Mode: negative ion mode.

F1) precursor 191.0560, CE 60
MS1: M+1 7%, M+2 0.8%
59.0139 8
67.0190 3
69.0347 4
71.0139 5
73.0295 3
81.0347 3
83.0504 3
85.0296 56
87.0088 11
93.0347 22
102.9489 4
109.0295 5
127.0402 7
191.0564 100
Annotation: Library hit: Quinic acid; C7H12O6; [M-H]-; O=C(O)C1(O)CC(O)C(O)C(O)C1. tR 480 s.
Fragment ions: 191.0564: C7H11O6- precursor; 127.0402: C6H7O3- loss of CH2O2 + H2O; 109.0295: C6H5O2- loss of CH6O4; 93.0347: C6H5O- loss of CH6O5; 87.0088: C3H3O3- loss of C4H8O3; 85.0296: C4H5O2- loss of C3H6O4; 83.0504: C5H7O- loss of C2H4O5; 81.0347: C5H5O- loss of C2H6O5; 73.0295: C3H5O2- loss of C4H6O4; 71.0139: C3H3O2- loss of C4H8O4; 69.0347: C4H5O- loss of C3H6O5; 67.0190: C4H3O- loss of C3H8O5; 59.0139: C2H3O2- acetate or sugar cross-ring ion

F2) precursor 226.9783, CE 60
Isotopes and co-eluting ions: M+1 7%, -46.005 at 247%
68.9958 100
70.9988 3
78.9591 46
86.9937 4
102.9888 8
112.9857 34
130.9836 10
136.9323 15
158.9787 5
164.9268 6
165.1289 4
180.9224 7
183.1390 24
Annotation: Not annotated. tR 481 s.

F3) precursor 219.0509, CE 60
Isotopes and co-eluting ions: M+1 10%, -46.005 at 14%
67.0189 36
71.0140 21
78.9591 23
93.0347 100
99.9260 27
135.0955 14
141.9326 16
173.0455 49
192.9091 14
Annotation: Composition C8H11O7-; not identified further. Estimated probability 0.99. tR 482 s.
Fragment ions: 173.0455: C7H9O5- loss of CH2O2; 93.0347: C6H5O- loss of C2H6O6; 71.0140: C3H3O2- loss of C5H8O5; 67.0189: C4H3O- loss of C4H8O6

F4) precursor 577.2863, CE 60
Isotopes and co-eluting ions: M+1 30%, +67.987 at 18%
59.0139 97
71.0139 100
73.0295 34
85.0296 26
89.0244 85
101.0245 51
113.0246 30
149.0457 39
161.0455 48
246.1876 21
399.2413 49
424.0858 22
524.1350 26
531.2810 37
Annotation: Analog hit: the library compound | CC12CCC(C(OC3OC(COC4OCC(O)(CO)C4O)C(O)C(O)C3O)C1)C(C)(C)O2 | [M+HCOO]- | delta +68.0626 | +C5H8. That gives C26H44O11 ([M+HCOO]-). The formula is firmer than the structure. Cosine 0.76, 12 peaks. tR 483 s.
Fragment ions: 531.2810: C26H43O11- loss of CH2O2; 161.0455: C6H9O5-; 149.0457: C5H9O5-; 113.0246: C5H5O3-; 101.0245: C4H5O3-; 89.0244: C3H5O3-; 85.0296: C4H5O2-; 73.0295: C3H5O2-; 71.0139: C3H3O2-; 59.0139: C2H3O2-

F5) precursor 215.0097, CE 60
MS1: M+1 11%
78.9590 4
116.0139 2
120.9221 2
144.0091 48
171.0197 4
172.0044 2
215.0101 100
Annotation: Likely formula C10H4N2O4 ([M-H]-, ion C10H3N2O4-). Estimated probability 0.99. tR 484 s.
Chance of each structure for C10H4N2O4 [M-H]-: pyrrolo[3,4-f]isoindole-1,3,5,7-tetrone, O=c1[nH]c(=O)c2cc3c(=O)[nH]c(=O)c3cc12: 0.49; pyrrolo[3,4-e]isoindole-1,3,6,8-tetrone, O=c1[nH]c(=O)c2c1ccc1c(=O)[nH]c(=O)c12: 0.11; 3,5-diiminofuro[3,4-f][2]benzofuran-1,7-dione, N=c1oc(=O)c2cc3c(=O)oc(=N)c3cc12: 0.04; other: 0.36

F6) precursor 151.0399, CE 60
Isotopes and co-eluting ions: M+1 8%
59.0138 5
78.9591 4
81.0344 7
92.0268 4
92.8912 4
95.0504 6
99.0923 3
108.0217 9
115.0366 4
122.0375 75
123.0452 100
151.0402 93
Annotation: Composition C8H7O3-; not identified further. Estimated probability 1.00. tR 488 s.
Fragment ions: 151.0402: C8H7O3- precursor; 123.0452: C7H7O2- loss of CO; 122.0375: C7H6O2-•; 95.0504: C6H7O- loss of C2O2; 81.0344: C5H5O- loss of C3H2O2; 59.0138: C2H3O2- loss of C6H4O

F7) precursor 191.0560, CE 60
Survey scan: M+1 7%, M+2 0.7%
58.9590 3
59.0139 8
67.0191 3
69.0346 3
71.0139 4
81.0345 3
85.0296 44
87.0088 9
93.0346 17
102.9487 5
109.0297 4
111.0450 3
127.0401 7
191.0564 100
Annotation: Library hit: Quinic acid; C7H12O6; [M-H]-; O=C(O)C1(O)CC(O)C(O)C(O)C1. Stereochemistry is not determined. tR 489 s.
Fragment ions: 191.0564: C7H11O6- precursor; 127.0401: C6H7O3- loss of CH2O2 + H2O; 111.0450: C6H7O2- loss of CH4O4; 109.0297: C6H5O2- loss of CH6O4; 93.0346: C6H5O- loss of CH6O5; 87.0088: C3H3O3- loss of C4H8O3; 85.0296: C4H5O2- loss of C3H6O4; 81.0345: C5H5O- loss of C2H6O5; 71.0139: C3H3O2- loss of C4H8O4; 69.0346: C4H5O- loss of C3H6O5; 67.0191: C4H3O- loss of C3H8O5; 59.0139: C2H3O2- acetate or sugar cross-ring ion

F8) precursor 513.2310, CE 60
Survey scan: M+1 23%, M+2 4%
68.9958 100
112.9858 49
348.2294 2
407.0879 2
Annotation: No annotation. tR 490 s.

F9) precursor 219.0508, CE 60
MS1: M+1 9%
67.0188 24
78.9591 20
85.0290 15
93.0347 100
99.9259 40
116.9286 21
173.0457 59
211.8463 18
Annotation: Composition C8H11O7-; not identified further. Estimated probability 0.99. tR 491 s.
Fragment ions: 173.0457: C7H9O5- loss of CH2O2; 93.0347: C6H5O- loss of C2H6O6; 85.0290: C4H5O2- loss of C4H6O5; 67.0188: C4H3O- loss of C4H8O6

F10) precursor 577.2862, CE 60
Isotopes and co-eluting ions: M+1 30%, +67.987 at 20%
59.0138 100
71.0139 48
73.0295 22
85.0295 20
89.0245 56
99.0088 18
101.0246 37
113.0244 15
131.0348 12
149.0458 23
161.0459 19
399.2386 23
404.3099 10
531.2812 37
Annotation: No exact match. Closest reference: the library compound, CC12CCC(C(OC3OC(COC4OCC(O)(CO)C4O)C(O)C(O)C3O)C1)C(C)(C)O2 ([M+HCOO]- 509.2240), shifted by +68.0626 (+C5H8). That gives C26H44O11 ([M+HCOO]-). The formula is firmer than the structure. tR 492 s.
Fragment ions: 531.2812: C26H43O11- loss of CH2O2; 399.2386: C21H35O7- loss of C6H10O6; 161.0459: C6H9O5-; 149.0458: C5H9O5-; 131.0348: C5H7O4-; 113.0244: C5H5O3-; 101.0246: C4H5O3-; 99.0088: C4H3O3-; 89.0245: C3H5O3-; 85.0295: C4H5O2-; 73.0295: C3H5O2-; 71.0139: C3H3O2-; 59.0138: C2H3O2-

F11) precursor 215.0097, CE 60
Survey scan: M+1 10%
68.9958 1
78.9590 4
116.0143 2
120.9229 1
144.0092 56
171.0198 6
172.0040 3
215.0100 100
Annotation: Likely formula C10H4N2O4 ([M-H]-, ion C10H3N2O4-). Estimated probability 0.99. tR 493 s.
Chance of each structure for C10H4N2O4 [M-H]-: pyrrolo[3,4-f]isoindole-1,3,5,7-tetrone, O=c1[nH]c(=O)c2cc3c(=O)[nH]c(=O)c3cc12: 0.49; pyrrolo[3,4-e]isoindole-1,3,6,8-tetrone, O=c1[nH]c(=O)c2c1ccc1c(=O)[nH]c(=O)c12: 0.11; 3,5-diiminofuro[3,4-f][2]benzofuran-1,7-dione, N=c1oc(=O)c2cc3c(=O)oc(=N)c3cc12: 0.04; other: 0.36

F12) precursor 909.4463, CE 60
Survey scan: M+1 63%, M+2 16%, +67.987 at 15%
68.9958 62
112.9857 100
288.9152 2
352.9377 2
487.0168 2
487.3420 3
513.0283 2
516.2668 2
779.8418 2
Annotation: No confident match or formula. tR 494 s.

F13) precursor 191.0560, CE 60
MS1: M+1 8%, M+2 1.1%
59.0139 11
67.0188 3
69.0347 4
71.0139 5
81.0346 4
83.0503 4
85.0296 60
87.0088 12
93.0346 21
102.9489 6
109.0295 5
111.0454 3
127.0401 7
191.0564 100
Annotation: Quinic acid, C7H12O6, [M-H]-, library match (level 2). SMILES C1(O)CC(O)(C(=O)O)CC(O)C1O. tR 498 s.
Fragment ions: 191.0564: C7H11O6- precursor; 127.0401: C6H7O3- loss of CH2O2 + H2O; 111.0454: C6H7O2- loss of CH4O4; 109.0295: C6H5O2- loss of CH6O4; 93.0346: C6H5O- loss of CH6O5; 87.0088: C3H3O3- loss of C4H8O3; 85.0296: C4H5O2- loss of C3H6O4; 83.0503: C5H7O- loss of C2H4O5; 81.0346: C5H5O- loss of C2H6O5; 71.0139: C3H3O2- loss of C4H8O4; 69.0347: C4H5O- loss of C3H6O5; 67.0188: C4H3O- loss of C3H8O5; 59.0139: C2H3O2- acetate or sugar cross-ring ion

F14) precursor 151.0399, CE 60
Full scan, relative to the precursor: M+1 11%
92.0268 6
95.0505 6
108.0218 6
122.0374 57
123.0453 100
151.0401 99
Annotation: Composition C8H7O3-; not identified further. Estimated probability 1.00. tR 499 s.
Fragment ions: 151.0401: C8H7O3- precursor; 123.0453: C7H7O2- loss of CO; 122.0374: C7H6O2-•; 95.0505: C6H7O- loss of C2O2

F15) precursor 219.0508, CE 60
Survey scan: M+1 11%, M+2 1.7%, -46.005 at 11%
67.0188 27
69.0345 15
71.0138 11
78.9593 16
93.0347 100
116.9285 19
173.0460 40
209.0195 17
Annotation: Composition C8H11O7-; not identified further. Class: Organooxygen compounds. Estimated probability 0.99. tR 500 s.
Fragment ions: 173.0460: C7H9O5- loss of CH2O2; 93.0347: C6H5O- loss of C2H6O6; 71.0138: C3H3O2- loss of C5H8O5; 69.0345: C4H5O- loss of C4H6O6; 67.0188: C4H3O- loss of C4H8O6

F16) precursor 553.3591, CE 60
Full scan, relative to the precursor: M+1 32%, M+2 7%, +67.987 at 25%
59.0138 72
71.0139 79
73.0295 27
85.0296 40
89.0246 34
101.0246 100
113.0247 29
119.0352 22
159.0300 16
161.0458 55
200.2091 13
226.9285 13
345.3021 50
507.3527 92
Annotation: Composition C27H53O11-; not identified further. Estimated probability 1.00. tR 501 s.
Fragment ions: 345.3021: C20H41O4-; 161.0458: C6H9O5-; 159.0300: C6H7O5-; 119.0352: C4H7O4-; 113.0247: C5H5O3-; 101.0246: C4H5O3-; 89.0246: C3H5O3-; 85.0296: C4H5O2-; 73.0295: C3H5O2-; 71.0139: C3H3O2-; 59.0138: C2H3O2-

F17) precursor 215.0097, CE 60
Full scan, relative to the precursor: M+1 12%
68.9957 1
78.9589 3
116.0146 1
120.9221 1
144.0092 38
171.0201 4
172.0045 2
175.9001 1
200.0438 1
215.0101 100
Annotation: Likely formula C10H4N2O4 ([M-H]-, ion C10H3N2O4-). Estimated probability 0.99. tR 502 s.
Chance of each structure for C10H4N2O4 [M-H]-: pyrrolo[3,4-f]isoindole-1,3,5,7-tetrone, O=c1[nH]c(=O)c2cc3c(=O)[nH]c(=O)c3cc12: 0.49; pyrrolo[3,4-e]isoindole-1,3,6,8-tetrone, O=c1[nH]c(=O)c2c1ccc1c(=O)[nH]c(=O)c12: 0.11; 3,5-diiminofuro[3,4-f][2]benzofuran-1,7-dione, N=c1oc(=O)c2cc3c(=O)oc(=N)c3cc12: 0.04; other: 0.36

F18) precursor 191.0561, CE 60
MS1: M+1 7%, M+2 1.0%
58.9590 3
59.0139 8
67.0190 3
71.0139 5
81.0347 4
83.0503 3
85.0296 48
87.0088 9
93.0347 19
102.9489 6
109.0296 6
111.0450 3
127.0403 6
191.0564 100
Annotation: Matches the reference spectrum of Quinic acid. Formula C7H12O6, ion [M-H]-, structure OC1(C(=O)O)CC(O)C(O)C(O)C1. tR 507 s.
Fragment ions: 191.0564: C7H11O6- precursor; 127.0403: C6H7O3- loss of CH2O2 + H2O; 111.0450: C6H7O2- loss of CH4O4; 109.0296: C6H5O2- loss of CH6O4; 93.0347: C6H5O- loss of CH6O5; 87.0088: C3H3O3- loss of C4H8O3; 85.0296: C4H5O2- loss of C3H6O4; 83.0503: C5H7O- loss of C2H4O5; 81.0347: C5H5O- loss of C2H6O5; 71.0139: C3H3O2- loss of C4H8O4; 67.0190: C4H3O- loss of C3H8O5; 59.0139: C2H3O2- acetate or sugar cross-ring ion

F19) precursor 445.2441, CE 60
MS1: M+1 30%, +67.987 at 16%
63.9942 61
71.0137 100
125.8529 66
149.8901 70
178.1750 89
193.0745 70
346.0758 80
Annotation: Unknown. tR 508 s.

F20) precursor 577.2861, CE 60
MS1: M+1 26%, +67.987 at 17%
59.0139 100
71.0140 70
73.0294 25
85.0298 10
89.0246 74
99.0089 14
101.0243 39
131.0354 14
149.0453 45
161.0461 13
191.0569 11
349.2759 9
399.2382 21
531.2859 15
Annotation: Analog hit: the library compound | CC12CCC(C(OC3OC(COC4OCC(O)(CO)C4O)C(O)C(O)C3O)C1)C(C)(C)O2 | [M+HCOO]- | delta +68.0626 | +C5H8. Likely C26H44O11, observed as [M+HCOO]-. The scaffold is a hypothesis. tR 508 s.
Fragment ions: 399.2382: C21H35O7- loss of C6H10O6; 191.0569: C7H11O6-; 161.0461: C6H9O5-; 149.0453: C5H9O5-; 131.0354: C5H7O4-; 101.0243: C4H5O3-; 99.0089: C4H3O3-; 89.0246: C3H5O3-; 85.0298: C4H5O2-; 73.0294: C3H5O2-; 71.0140: C3H3O2-; 59.0139: C2H3O2-

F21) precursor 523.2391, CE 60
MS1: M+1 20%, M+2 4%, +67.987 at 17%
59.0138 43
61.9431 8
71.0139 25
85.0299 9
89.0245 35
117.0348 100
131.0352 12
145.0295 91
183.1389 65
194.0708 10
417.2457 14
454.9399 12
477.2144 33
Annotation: Ion formula probably C23H39O13-. Estimated probability 0.79. tR 510 s.
Fragment ions: 183.1389: C11H19O2-; 145.0295: C9H5O2-; 131.0352: C5H7O4-; 117.0348: C8H5O-; 89.0245: C3H5O3-; 85.0299: C4H5O2-; 71.0139: C3H3O2-; 59.0138: C2H3O2-

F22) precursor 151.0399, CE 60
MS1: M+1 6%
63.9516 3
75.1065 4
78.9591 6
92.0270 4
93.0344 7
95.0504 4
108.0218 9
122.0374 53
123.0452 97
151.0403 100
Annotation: Composition C8H7O3-; not identified further. Estimated probability 1.00. tR 511 s.
Fragment ions: 151.0403: C8H7O3- precursor; 123.0452: C7H7O2- loss of CO; 122.0374: C7H6O2-•; 95.0504: C6H7O- loss of C2O2; 93.0344: C6H5O- loss of C2H2O2

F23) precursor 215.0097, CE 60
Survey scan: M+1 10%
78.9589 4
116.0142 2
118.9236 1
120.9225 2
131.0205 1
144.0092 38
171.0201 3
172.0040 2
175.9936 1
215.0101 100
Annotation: Likely formula C10H4N2O4 ([M-H]-, ion C10H3N2O4-). Estimated probability 0.99. tR 511 s.
Chance of each structure for C10H4N2O4 [M-H]-: pyrrolo[3,4-f]isoindole-1,3,5,7-tetrone, O=c1[nH]c(=O)c2cc3c(=O)[nH]c(=O)c3cc12: 0.49; pyrrolo[3,4-e]isoindole-1,3,6,8-tetrone, O=c1[nH]c(=O)c2c1ccc1c(=O)[nH]c(=O)c12: 0.11; 3,5-diiminofuro[3,4-f][2]benzofuran-1,7-dione, N=c1oc(=O)c2cc3c(=O)oc(=N)c3cc12: 0.04; other: 0.36

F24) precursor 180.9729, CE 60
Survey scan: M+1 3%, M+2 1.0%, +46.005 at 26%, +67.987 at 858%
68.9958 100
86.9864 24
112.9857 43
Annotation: No annotation. tR 514 s.

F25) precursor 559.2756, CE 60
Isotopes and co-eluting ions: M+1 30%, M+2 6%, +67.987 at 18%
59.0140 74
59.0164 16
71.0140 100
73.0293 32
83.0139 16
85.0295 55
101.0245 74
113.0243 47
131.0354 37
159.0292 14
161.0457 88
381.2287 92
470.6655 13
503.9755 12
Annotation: Composition C27H43O12-; not identified further. Estimated probability 1.00. tR 516 s.
Fragment ions: 381.2287: C21H33O6- loss of C6H10O6; 161.0457: C6H9O5-; 159.0292: C6H7O5-; 131.0354: C5H7O4-; 113.0243: C5H5O3-; 101.0245: C4H5O3-; 85.0295: C4H5O2-; 83.0139: C4H3O2-; 73.0293: C3H5O2-; 71.0140: C3H3O2-; 59.0140: C2H3O2-

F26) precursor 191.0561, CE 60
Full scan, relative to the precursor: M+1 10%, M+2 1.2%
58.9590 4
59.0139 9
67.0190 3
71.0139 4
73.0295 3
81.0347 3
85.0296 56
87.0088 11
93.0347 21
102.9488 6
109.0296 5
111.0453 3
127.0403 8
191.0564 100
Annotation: C7H12O6, seen as [M-H]-. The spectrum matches Quinic acid, O=C(O)C1(O)CC(O)C(O)C(O)C1 (MSI level 2). Stereochemistry is not determined. tR 516 s.
Fragment ions: 191.0564: C7H11O6- precursor; 127.0403: C6H7O3- loss of CH2O2 + H2O; 111.0453: C6H7O2- loss of CH4O4; 109.0296: C6H5O2- loss of CH6O4; 93.0347: C6H5O- loss of CH6O5; 87.0088: C3H3O3- loss of C4H8O3; 85.0296: C4H5O2- loss of C3H6O4; 81.0347: C5H5O- loss of C2H6O5; 73.0295: C3H5O2- loss of C4H6O4; 71.0139: C3H3O2- loss of C4H8O4; 67.0190: C4H3O- loss of C3H8O5; 59.0139: C2H3O2- acetate or sugar cross-ring ion

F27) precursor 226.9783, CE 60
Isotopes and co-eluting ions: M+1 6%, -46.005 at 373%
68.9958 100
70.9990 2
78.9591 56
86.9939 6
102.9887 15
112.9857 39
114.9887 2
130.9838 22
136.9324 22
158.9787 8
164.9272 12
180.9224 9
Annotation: Unassigned. tR 517 s.

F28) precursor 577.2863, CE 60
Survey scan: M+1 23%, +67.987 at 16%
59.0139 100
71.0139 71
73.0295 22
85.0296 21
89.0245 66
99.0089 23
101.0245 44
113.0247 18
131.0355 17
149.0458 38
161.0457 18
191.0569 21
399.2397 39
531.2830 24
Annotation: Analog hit: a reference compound | CC12CCC(C(OC3OC(COC4OCC(O)(CO)C4O)C(O)C(O)C3O)C1)C(C)(C)O2 | [M+HCOO]- | delta +68.0626 | +C5H8. Likely C26H44O11, observed as [M+HCOO]-. Treat the relationship as a lead only. tR 517 s.
Fragment ions: 531.2830: C26H43O11- loss of CH2O2; 399.2397: C21H35O7- loss of C6H10O6; 191.0569: C7H11O6-; 161.0457: C6H9O5-; 149.0458: C5H9O5-; 131.0355: C5H7O4-; 113.0247: C5H5O3-; 101.0245: C4H5O3-; 99.0089: C4H3O3-; 89.0245: C3H5O3-; 85.0296: C4H5O2-; 73.0295: C3H5O2-; 71.0139: C3H3O2-; 59.0139: C2H3O2-

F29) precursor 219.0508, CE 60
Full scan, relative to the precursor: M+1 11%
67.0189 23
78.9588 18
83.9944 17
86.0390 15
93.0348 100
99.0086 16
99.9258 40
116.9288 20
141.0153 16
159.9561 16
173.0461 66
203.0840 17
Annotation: Composition C8H11O7-; not identified further. Estimated probability 0.99. tR 518 s.
Fragment ions: 173.0461: C7H9O5- loss of CH2O2; 99.0086: C4H3O3- loss of C4H8O4; 93.0348: C6H5O- loss of C2H6O6; 67.0189: C4H3O- loss of C4H8O6

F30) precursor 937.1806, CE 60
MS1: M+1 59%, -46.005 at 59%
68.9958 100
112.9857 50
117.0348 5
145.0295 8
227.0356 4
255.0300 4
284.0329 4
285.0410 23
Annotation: Composition C45H36F3O19-; not identified further. This ion alone may not settle the call. Estimated probability 0.94. tR 518 s.
Fragment ions: 145.0295: C9H5O2-; 117.0348: C8H5O-; 112.9857: C2F3O2-; 68.9958: CF3-

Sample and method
Species: Quercus ilex
MS platform: Thermo Q Exactive Orbitrap
Sample metadata: time: day 12; treatment: control (watered, not inoculated); method: negative mode; material: leaf; chromatography: Reversed phase; ACQUITY UPLC BEH C18 (100 x 2.1mm,1.7um)
Dataset: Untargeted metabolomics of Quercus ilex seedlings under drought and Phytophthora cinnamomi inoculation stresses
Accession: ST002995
